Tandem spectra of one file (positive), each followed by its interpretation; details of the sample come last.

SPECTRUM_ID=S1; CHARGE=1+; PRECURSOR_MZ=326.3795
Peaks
184.205 : 2% [C12H26N+];
186.222 : 21% [C12H28N+];
187.229 : 1%;
326.380 : 100% [precursor]
-> Didecyl-dimethylammonium, CCCCCCCCCC[N+](C)(C)CCCCCCCCCC or a close isomer (C22H48N, [M]+). Class: Organonitrogen compounds. tR 7.7 min.
Possible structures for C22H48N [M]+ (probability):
- Didecyl-dimethylammonium, CCCCCCCCCC[N+](C)(C)CCCCCCCCCC: 0.96
- other: 0.04

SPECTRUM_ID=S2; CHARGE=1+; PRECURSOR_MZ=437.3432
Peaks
121.101 : 6% [C9H13+];
133.099 : 5%;
135.117 : 5% [C10H15+];
137.131 : 6% [C10H17+];
149.096 : 5% [C10H13O+];
149.131 : 5% [C11H17+];
177.163 : 7% [C13H21+];
189.165 : 8% [C14H21+];
233.188 : 5% [C16H25O+];
235.173 : 6%;
287.238 : 19% [C20H31O+];
423.361 : 6%;
437.341 : 100% [precursor]
-> Composition C30H45O2+; not identified further. tR 8.9 min.

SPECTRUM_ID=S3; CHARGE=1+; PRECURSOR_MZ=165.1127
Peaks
83.061 : 29% [C4H7N2+ loss of C4H6N2];
94.066 : 6% [C6H8N+ loss of C2H5N3];
96.069 : 6%;
107.062 : 14% [C6H7N2+ loss of C2H6N2];
108.066 : 9%;
109.075 : 7% [C6H9N2+ loss of C2H4N2];
110.078 : 6%;
121.086 : 8%;
122.084 : 14%;
123.089 : 31%;
124.087 : 100% [C6H10N3+ loss of C2H3N];
125.081 : 11% [C5H9N4+ loss of C3H4];
135.091 : 12%;
136.089 : 7% [C7H10N3+ loss of CH3N];
147.090 : 15%;
148.086 : 53% [C8H10N3+ loss of NH3];
149.083 : 6% [C7H9N4+ loss of CH4];
163.099 : 14%
-> Composition C8H13N4+; not identified further. tR 12.2 min.

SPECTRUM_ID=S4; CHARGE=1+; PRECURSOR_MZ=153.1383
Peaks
68.051 : 2% [C4H6N+ loss of C5H11N];
95.061 : 3% [C5H7N2+ loss of C4H10];
96.082 : 4% [C6H10N+ loss of C3H7N];
98.084 : 2%;
108.079 : 2% [C7H10N+ loss of C2H7N];
109.074 : 3% [C6H9N2+ loss of C3H8];
110.078 : 2%;
111.056 : 1%;
111.092 : 5% [C6H11N2+ loss of C3H6];
123.081 : 3%;
125.107 : 6% [C7H13N2+ loss of C2H4];
135.057 : 1%;
136.088 : 3%;
137.095 : 3%;
151.123 : 5%;
153.138 : 100% [precursor]
-> Composition C9H17N2+; not identified further. Class: Azepanes. tR 12.2 min.

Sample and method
Source: Homo sapiens
Instrument: maXis
Preparation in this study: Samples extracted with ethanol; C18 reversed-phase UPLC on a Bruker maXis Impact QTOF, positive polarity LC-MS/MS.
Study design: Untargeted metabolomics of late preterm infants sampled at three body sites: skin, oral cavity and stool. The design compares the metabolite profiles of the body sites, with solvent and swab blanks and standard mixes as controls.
Material: skin swab
Clinical group: healthy late preterm infant
Method: C18 RP-UPLC maXis Impact positive mode
